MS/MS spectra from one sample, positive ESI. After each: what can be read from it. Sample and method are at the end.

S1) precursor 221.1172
	"56.998","9"
	"63.947","9"
	"99.877","9"
	"120.980","9"
	"133.100","13"
	"137.059","28" <C8H9O2+ loss of C5H8O>
	"147.079","22" <C10H11O+ loss of C3H6O2>
	"147.116","12"
	"151.074","14"
	"157.101","13"
	"161.059","18" <C10H9O2+ loss of C3H8O>
	"161.096","54" <C11H13O+ loss of C2H4O2>
	"161.131","15"
	"165.054","398" <C9H9O3+ loss of C4H8>
	"175.074","20" <C11H11O2+ loss of C2H6O>
	"175.111","53" <C12H15O+ loss of CH2O2>
	"179.106","307" <C11H15O2+ loss of C2H2O>
	"189.091","8"
	"193.121","42" <C12H17O2+ loss of CO>
	"203.069","27"
	"203.105","100" <C13H15O2+ loss of H2O>
	"221.116","999" <C13H17O3+ precursor>
Call: Ion formula C13H17O3+; adduct and structure open. RT = 14.3 min

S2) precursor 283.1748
	"89.059","999" <C4H9O2+ (piece *CCOCCO)>
	"107.070","105"
	"130.086","42"
	"133.085","782" <C6H13O3+ (piece *CCOCCOCCO)>
	"151.097","52"
	"160.178","25"
	"177.112","110" <C8H17O4+ (piece *CCOCCOCCOCCO)>
	"195.121","25" <C8H19O5+ (piece *OCCOCCOCCOCCO)>
	"223.149","25"
	"239.146","60"
	"241.857","35"
	"254.917","34"
	"259.867","26"
	"264.874","27"
	"283.173","215" <C12H27O7+ precursor>
Call: C12H26O7, seen as [M+H]+. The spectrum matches Hexaethylene glycol, OCCOCCOCCOCCOCCOCCO (MSI level 2). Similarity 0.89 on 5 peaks. RT = 14.2 min

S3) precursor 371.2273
	"87.044","56" <C4H7O2+>
	"89.059","999" <C4H9O2+>
	"107.070","72" <C4H11O3+>
	"115.000","21"
	"130.086","47"
	"133.085","948" <C6H13O3+>
	"177.112","174" <C8H17O4+>
	"193.936","21"
	"327.201","30"
Call: Octaethylene glycol, OCCOCCOCCOCCOCCOCCOCCOCCO or a close isomer (C16H34O9, [M+H]+). Class: Organooxygen compounds. RT = 14.5 min.
Chance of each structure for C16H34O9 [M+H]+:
Octaethylene glycol, OCCOCCOCCOCCOCCOCCOCCOCCO, p=46%
none of these, p=54%

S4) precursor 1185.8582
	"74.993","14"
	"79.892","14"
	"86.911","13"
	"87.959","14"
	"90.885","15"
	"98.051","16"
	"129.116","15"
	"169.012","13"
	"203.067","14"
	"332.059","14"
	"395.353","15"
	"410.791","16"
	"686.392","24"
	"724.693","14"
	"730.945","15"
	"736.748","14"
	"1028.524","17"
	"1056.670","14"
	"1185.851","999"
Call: No annotation. RT = 12.9 min

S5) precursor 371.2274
	"87.043","38"
	"89.059","999" <C4H9O2+>
	"107.070","89" <C4H11O3+>
	"130.085","26"
	"131.070","38"
	"133.085","938" <C6H13O3+>
	"135.940","23"
	"149.995","23"
	"173.825","22"
	"177.112","150" <C8H17O4+>
	"197.851","23"
	"279.696","21"
	"341.059","21"
Call: Octaethylene glycol, OCCOCCOCCOCCOCCOCCOCCOCCO or a close isomer (C16H34O9, [M+H]+). RT = 14.2 min.
Chance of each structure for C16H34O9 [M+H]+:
Octaethylene glycol, OCCOCCOCCOCCOCCOCCOCCOCCO, p=46%
none of these, p=54%

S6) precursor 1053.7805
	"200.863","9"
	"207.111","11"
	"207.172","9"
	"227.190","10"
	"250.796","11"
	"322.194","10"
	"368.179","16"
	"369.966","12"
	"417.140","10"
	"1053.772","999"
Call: No annotation. RT = 13.4 min

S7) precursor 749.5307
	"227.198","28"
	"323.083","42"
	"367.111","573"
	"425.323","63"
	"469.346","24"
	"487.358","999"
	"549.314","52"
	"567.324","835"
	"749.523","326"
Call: No annotation. RT = 12.7 min

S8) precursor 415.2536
	"52.082","25"
	"87.044","70" <C4H7O2+>
	"89.059","999" <C4H9O2+>
	"107.070","86" <C4H11O3+>
	"109.938","30"
	"117.022","24"
	"119.883","28"
	"131.070","40" <C6H11O3+>
	"133.085","851" <C6H13O3+>
	"146.914","25"
	"176.787","26"
	"177.111","157" <C8H17O4+>
	"245.046","26"
	"332.868","26"
	"349.988","28"
Call: Nonaethylene glycol, OCCOCCOCCOCCOCCOCCOCCOCCOCCO or a close isomer (C18H38O10, [M+H]+). Class: Organooxygen compounds. RT = 14.4 min.
Chance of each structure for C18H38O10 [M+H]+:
Nonaethylene glycol, OCCOCCOCCOCCOCCOCCOCCOCCOCCO, p=46%
none of these, p=54%

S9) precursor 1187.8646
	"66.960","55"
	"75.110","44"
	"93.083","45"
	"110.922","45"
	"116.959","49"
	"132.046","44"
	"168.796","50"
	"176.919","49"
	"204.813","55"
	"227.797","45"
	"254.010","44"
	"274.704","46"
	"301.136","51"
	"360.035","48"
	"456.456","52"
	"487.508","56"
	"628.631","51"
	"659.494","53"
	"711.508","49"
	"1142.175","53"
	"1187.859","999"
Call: No confident match or formula. RT = 12.9 min

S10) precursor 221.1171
	"133.100","16" <C10H13+ loss of C3H4O3>
	"137.059","15"
	"137.095","12"
	"147.079","14"
	"147.115","13"
	"151.074","14"
	"159.116","10"
	"161.059","21" <C10H9O2+ loss of C3H8O>
	"161.095","53" <C11H13O+ loss of C2H4O2>
	"161.132","18"
	"163.074","15"
	"165.054","395" <C9H9O3+ loss of C4H8>
	"165.089","10"
	"175.075","17" <C11H11O2+ loss of C2H6O>
	"175.111","52" <C12H15O+ loss of CH2O2>
	"175.147","8"
	"179.070","17" <C10H11O3+ loss of C3H6>
	"179.106","301" <C11H15O2+ loss of C2H2O>
	"189.091","17" <C12H13O2+ loss of CH4O>
	"193.086","12"
	"193.122","36" <C12H17O2+ loss of CO>
	"203.069","22"
	"203.106","110" <C13H15O2+ loss of H2O>
	"203.142","12"
	"221.116","999" <C13H17O3+ precursor>
Call: Ion formula C13H17O3+; adduct and structure open. RT = 14.4 min

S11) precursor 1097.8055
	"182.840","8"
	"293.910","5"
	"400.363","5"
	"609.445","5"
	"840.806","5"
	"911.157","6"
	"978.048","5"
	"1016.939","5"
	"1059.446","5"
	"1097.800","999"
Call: Unknown. RT = 13.2 min

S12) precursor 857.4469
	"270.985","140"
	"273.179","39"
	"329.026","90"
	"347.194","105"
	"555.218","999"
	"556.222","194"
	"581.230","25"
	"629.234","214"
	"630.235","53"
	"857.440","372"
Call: Unassigned. RT = 13.8 min

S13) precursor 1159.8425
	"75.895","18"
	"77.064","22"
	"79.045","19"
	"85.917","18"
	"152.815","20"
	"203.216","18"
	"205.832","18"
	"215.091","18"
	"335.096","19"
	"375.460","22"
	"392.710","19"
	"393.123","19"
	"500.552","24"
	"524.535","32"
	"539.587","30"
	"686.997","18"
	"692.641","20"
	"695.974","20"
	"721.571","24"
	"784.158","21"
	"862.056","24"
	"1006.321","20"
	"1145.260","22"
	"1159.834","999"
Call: Not annotated. RT = 12.8 min

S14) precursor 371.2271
	"60.893","21"
	"87.043","21"
	"89.059","999" <C4H9O2+>
	"107.070","79" <C4H11O3+>
	"125.884","20"
	"130.086","24"
	"133.085","848" <C6H13O3+>
	"149.007","22"
	"151.096","28"
	"177.112","164" <C8H17O4+>
	"349.201","21"
Call: Octaethylene glycol, OCCOCCOCCOCCOCCOCCOCCOCCO or a close isomer (C16H34O9, [M+H]+). RT = 14.1 min.
Chance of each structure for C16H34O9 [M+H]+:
Octaethylene glycol, OCCOCCOCCOCCOCCOCCOCCOCCO, p=46%
none of these, p=54%

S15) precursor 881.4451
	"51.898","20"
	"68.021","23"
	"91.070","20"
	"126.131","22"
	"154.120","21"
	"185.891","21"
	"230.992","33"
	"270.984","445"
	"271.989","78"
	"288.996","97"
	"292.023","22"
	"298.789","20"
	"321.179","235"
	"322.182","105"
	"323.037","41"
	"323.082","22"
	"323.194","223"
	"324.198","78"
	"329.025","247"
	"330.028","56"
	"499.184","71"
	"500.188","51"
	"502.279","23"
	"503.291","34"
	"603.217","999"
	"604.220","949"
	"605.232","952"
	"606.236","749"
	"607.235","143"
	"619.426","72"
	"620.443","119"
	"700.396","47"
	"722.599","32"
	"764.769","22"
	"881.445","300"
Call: Not annotated. RT = 13.1 min

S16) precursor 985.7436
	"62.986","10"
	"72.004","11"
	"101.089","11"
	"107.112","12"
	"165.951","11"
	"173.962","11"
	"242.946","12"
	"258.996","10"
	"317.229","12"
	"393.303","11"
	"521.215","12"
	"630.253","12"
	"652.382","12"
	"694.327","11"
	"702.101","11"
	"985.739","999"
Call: Unassigned. RT = 13.6 min

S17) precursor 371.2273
	"87.044","53" <C4H7O2+>
	"89.059","999" <C4H9O2+>
	"97.020","20"
	"107.069","72" <C4H11O3+>
	"130.086","41"
	"133.085","837" <C6H13O3+>
	"177.112","126" <C8H17O4+>
	"186.155","20"
Call: Octaethylene glycol, OCCOCCOCCOCCOCCOCCOCCOCCO or a close isomer (C16H34O9, [M+H]+). RT = 14.4 min.
Chance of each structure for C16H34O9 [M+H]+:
Octaethylene glycol, OCCOCCOCCOCCOCCOCCOCCOCCO, p=46%
none of these, p=54%

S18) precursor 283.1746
	"87.044","34" <C4H7O2+>
	"89.059","999" <C4H9O2+ (piece *CCOCCO)>
	"107.069","97"
	"130.087","41"
	"133.085","863" <C6H13O3+ (piece *CCOCCOCCO)>
	"151.097","26"
	"177.111","147" <C8H17O4+ (piece *CCOCCOCCOCCO)>
	"186.146","23"
	"195.123","51"
	"223.133","27"
	"239.149","53" <C10H23O6+ loss of C2H4O>
	"241.855","59"
	"254.839","32"
	"254.918","27"
	"283.172","201" <C12H27O7+ precursor>
Call: Neutral formula C12H26O7 ([M+H]+); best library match Hexaethylene glycol, SMILES OCCOCCOCCOCCOCCOCCO. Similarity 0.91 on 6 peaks. RT = 14.1 min

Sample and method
Source given for the study: environmental samples
Instrument: LTQ Orbitrap Elite
Material: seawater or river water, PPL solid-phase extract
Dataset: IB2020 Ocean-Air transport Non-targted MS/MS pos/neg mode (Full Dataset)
